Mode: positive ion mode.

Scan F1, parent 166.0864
>30% at m/z 120.081 [C8H10N+ loss of CH2O2]	166.086 [precursor].
5-30% at m/z 84.986	103.055 [C8H7+ loss of CH5NO2]	123.078	132.081.
Which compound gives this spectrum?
Ion C9H12NO2+, likely [M+H]+ of C9H11NO2; structure open. RT = 0.8 min.
Structure candidates for C9H11NO2 [M+H]+, most likely first: Phenylalanine, NC(Cc1ccccc1)C(=O)O 0.26; Atrolactamide, CC(O)(C(N)=O)c1ccccc1 0.04; other 0.70

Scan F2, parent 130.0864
>30% at m/z 84.045 [C4H6NO+ loss of C2H6O]	113.059 [C6H9O2+ loss of NH3]	130.087 [precursor].
5-30% at m/z 85.034	101.057	111.046	112.033.
Which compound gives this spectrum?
Ion C6H12NO2+, likely [M+H]+ of C6H11NO2; structure open. RT = 1.0 min

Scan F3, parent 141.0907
>30% at m/z 97.065 [C6H9O+ loss of C2H4O]	141.090 [precursor].
5-30% at m/z 95.086 [C7H11+ loss of CH2O2]	96.042	98.069	99.081 [C6H11O+ loss of C2H2O]	107.087	123.082 [C8H11O+ loss of H2O]	125.095.
Best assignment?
Ion formula C8H13O2+; adduct and structure open. RT = 1.7 min

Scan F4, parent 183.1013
>30% at m/z 99.043 [C5H7O2+ loss of C5H8O]	125.061 [C7H9O2+ loss of C3H6O]	165.091 [C10H13O2+ loss of H2O]	183.102 [precursor].
5-30% at m/z 84.951	85.067	91.056 [C7H7+ loss of C3H8O3]	93.074	95.084 [C7H11+ loss of C3H4O3]	97.064 [C6H9O+ loss of C4H6O2]	109.066 [C7H9O+ loss of C3H6O2]	109.101 [C8H13+ loss of C2H2O3]	113.057	123.041	123.082 [C8H11O+ loss of C2H4O2]	137.080	137.098	141.087	155.105 [C9H15O2+ loss of CO]	166.097	167.108	171.223.
What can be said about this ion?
Ion C10H15O3+, likely [M+H]+ of C10H14O3; structure open. RT = 2.0 min

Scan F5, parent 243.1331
>30% at m/z 86.097 [C5H12N+]	132.101 [C6H14NO2+]	197.129 [C10H17N2O2+ loss of CH2O2]	243.134 [precursor].
5-30% at m/z 84.044 [C4H6NO+]	85.051	123.080 [C8H11O+]	129.064 [C5H9N2O2+]	130.070	133.103	137.085	153.090 [C9H13O2+ loss of C2H6N2O2]	156.079	162.100	169.103	179.109	191.113	198.130	207.153	209.113	225.123 [C11H17N2O3+ loss of H2O]	225.157.
Annotation?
Ion formula C11H19N2O4+; adduct and structure open. Class: Carboxylic acids and derivatives. RT = 2.3 min

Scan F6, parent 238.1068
>30% at m/z 120.082 [C8H10N+]	192.102 [C11H14NO2+ loss of CH2O2]	238.108 [precursor].
5-30% at m/z 121.084	166.087 [C9H12NO2+ loss of C3H4O2]	193.104	219.102	220.098 [C12H14NO3+ loss of H2O].
<5% at m/z 107.048	167.094	175.062	192.066	193.150	194.111	219.139	220.067	221.102	225.090.
Best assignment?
Ion formula C12H16NO4+; adduct and structure open. RT = 2.8 min

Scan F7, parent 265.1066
>30% at m/z 119.049 [C8H7O+]	144.062	145.046	145.066 [C10H9O+]	166.041	173.061 [C11H9O2+ loss of C3H8O3]	184.052	190.062	191.068	202.205	205.086 [C12H13O3+ loss of C2H4O2]	209.116 [C12H17O3+ loss of C2O2]	216.753	217.085 [C13H13O3+ loss of CH4O2]	217.137	231.103	231.139	235.096 [C13H15O4+ loss of CH2O]	247.099 [C14H15O4+ loss of H2O]	249.083	249.150	263.137.
Which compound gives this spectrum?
Ion formula C14H17O5+; adduct and structure open. RT = 3.1 min

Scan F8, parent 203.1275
>30% at m/z 203.128 [precursor].
5-30% at m/z 111.081 [C7H11O+ loss of C3H8O3]	139.075 [C8H11O2+ loss of C2H8O2]	157.122 [C9H17O2+ loss of CH2O2]	185.118 [C10H17O3+ loss of H2O].
<5% at m/z 83.084 [C6H11+]	91.058	95.088	97.066 [C6H9O+]	107.084 [C8H11+ loss of C2H8O4]	111.105	121.068	127.078	129.093	157.087 [C8H13O3+ loss of C2H6O]	158.089	159.107	161.067	175.097 [C8H15O4+ loss of C2H4]	176.108	179.024	193.098.
What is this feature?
Ion C10H19O4+, likely [M+H]+ of C10H18O4; structure open. RT = 3.9 min.
Structure candidates for C10H18O4 [M+H]+, most likely first: 8-ethoxy-8-oxooctanoic acid, CCOC(=O)CCCCCCC(=O)O 0.15; other 0.85

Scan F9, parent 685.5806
>30% at m/z 240.232 [C15H30NO+]	343.294 [C19H39N2O3+].
5-30% at m/z 241.234	344.300	683.337	685.584 [precursor].
<5% at m/z 133.067	167.105	183.175	194.117	225.126	240.178	241.204	242.239	263.140	265.120	267.089	406.285	422.103	441.142	633.244	669.343.
Identity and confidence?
Ion formula C38H77N4O6+; adduct and structure open. RT = 4.6 min.
Structure candidates for C19H38N2O3 [2M+H]+, most likely first: Lauramidopropyl betaine, CCCCCCCCCCCC(=O)NCCC[N+](C)(C)CC(=O)[O-] 0.30; other 0.70

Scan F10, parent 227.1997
>30% at m/z 95.086 [C7H11+]	135.116	157.116	191.181 [C14H23+ loss of 2 H2O]	192.188	209.156	209.188 [C14H25O+ loss of H2O]	227.199 [precursor].
5-30% at m/z 81.071 [C6H9+]	83.084 [C6H11+]	86.071	111.122	112.121	121.100 [C9H13+]	123.123	139.121	140.112	149.131 [C11H17+ loss of C3H10O2]	164.153	171.137 [C10H19O2+ loss of C4H8]	185.156 [C11H21O2+ loss of C3H6]	210.197.
What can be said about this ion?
Ion formula C14H27O2+; adduct and structure open. RT = 5.5 min

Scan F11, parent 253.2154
>30% at m/z 83.085 [C6H11+]	95.087 [C7H11+]	97.100 [C7H13+]	105.068 [C8H9+]	109.104	111.118 [C8H15+]	121.103	125.132 [C9H17+]	129.095	147.120	166.123	193.194 [C14H25+ loss of C2H4O2]	217.196 [C16H25+ loss of 2 H2O]	219.209	235.207 [C16H27O+ loss of H2O]	237.222	253.215 [precursor].
5-30% at m/z 85.100 [C6H13+]	93.071 [C7H9+]	111.089	139.148 [C10H19+]	197.152 [C12H21O2+ loss of C4H8].
Identity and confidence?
Ion formula C16H29O2+; adduct and structure open. RT = 5.8 min

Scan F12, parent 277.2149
>30% at m/z 277.217 [precursor].
5-30% at m/z 121.101 [C9H13+]	135.118 [C10H15+]	163.148 [C12H19+]	177.127 [C12H17O+]	181.123 [C11H17O2+ loss of C7H12]	195.137 [C12H19O2+ loss of C6H10]	241.196 [C18H25+ loss of 2 H2O].
<5% at m/z 93.071 [C7H9+]	107.087 [C8H11+]	131.085 [C10H11+]	134.988	151.114	153.092 [C9H13O2+]	161.131 [C12H17+]	163.110 [C11H15O+]	167.104	169.123 [C10H17O2+]	175.150 [C13H19+]	207.136 [C13H19O2+ loss of C5H10]	259.203 [C18H27O+ loss of H2O]	261.225.
What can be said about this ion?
Ion formula C18H29O2+; adduct and structure open. RT = 5.9 min

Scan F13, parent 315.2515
>30% at m/z 205.196 [C15H25+]	223.205 [C15H27O+ loss of C3H8O3]	297.244 [C18H33O3+ loss of H2O]	315.256 [precursor].
5-30% at m/z 81.069 [C6H9+]	93.070 [C7H9+]	97.064 [C6H9O+]	98.105	103.039 [C4H7O3+]	107.087 [C8H11+]	109.098	111.116 [C8H15+]	121.103 [C9H13+]	123.118 [C9H15+]	135.117 [C10H15+]	149.133 [C11H17+]	153.125	206.200	224.211	241.216 [C15H29O2+ loss of C3H6O2]	280.240	298.245.
Which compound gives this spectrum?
Ion C18H35O4+, likely [M+H]+ of C18H34O4; structure open. RT = 6.4 min

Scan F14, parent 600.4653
>30% at m/z 133.087 [C6H13O3+]	583.440 [C30H63O10+ loss of NH3]	600.469 [precursor].
5-30% at m/z 83.084 [C6H11+]	89.060 [C4H9O2+]	97.107	99.115	134.089	167.110	177.113 [C8H17O4+]	191.171	221.144	275.106	283.181	287.150 [C14H23O6+]	515.242	517.405 [C29H57O7+ loss of CH9NO3]	583.491	584.441 [C29H62NO10+ loss of CH4]	584.567	597.453.
<5% at m/z 169.083.
What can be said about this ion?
Ion formula C30H66NO10+; adduct and structure open. RT = 6.6 min

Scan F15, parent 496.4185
>30% at m/z 133.087	283.177 [C12H27O7+]	479.396 [C26H55O7+ loss of NH3]	496.422 [precursor].
5-30% at m/z 85.106	89.032	89.059	113.135	117.090 [C6H13O2+]	177.111	178.114	197.226 [C14H29+]	241.254 [C16H33O+]	283.127	285.165	286.276	413.316	414.325	437.119	480.323	480.394 [C25H54NO7+ loss of CH4]	481.399.
Annotation?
Ion formula C26H58NO7+; adduct and structure open. Class: Organooxygen compounds. RT = 7.3 min

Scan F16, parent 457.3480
>30% at m/z 457.349 [precursor].
5-30% at m/z 89.058	120.990	155.068 [C6H12NaO3+]	157.101 [C12H13+]	238.976	269.147	361.328 [C21H45O4+ loss of C3H5NaO2]	367.178	397.240	455.168.
<5% at m/z 188.135	375.289	385.809	455.363.
Identity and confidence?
Ion C24H50NaO6+, likely [M+Na]+ of C24H50O6; structure open. Another ion of the same compound would help confirm this. RT = 7.4 min

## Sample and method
Organism: Homo sapiens
Acquired on: maXis
Study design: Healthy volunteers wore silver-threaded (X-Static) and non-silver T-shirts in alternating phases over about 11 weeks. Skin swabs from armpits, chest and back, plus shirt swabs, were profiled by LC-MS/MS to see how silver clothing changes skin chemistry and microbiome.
This injection: time: Week 9; clinical group: healthy; method: reverse phase C18, positive ESI, Maxis Impact II; material: skin swab, upper back
Project: Lululemon clothes study
Repository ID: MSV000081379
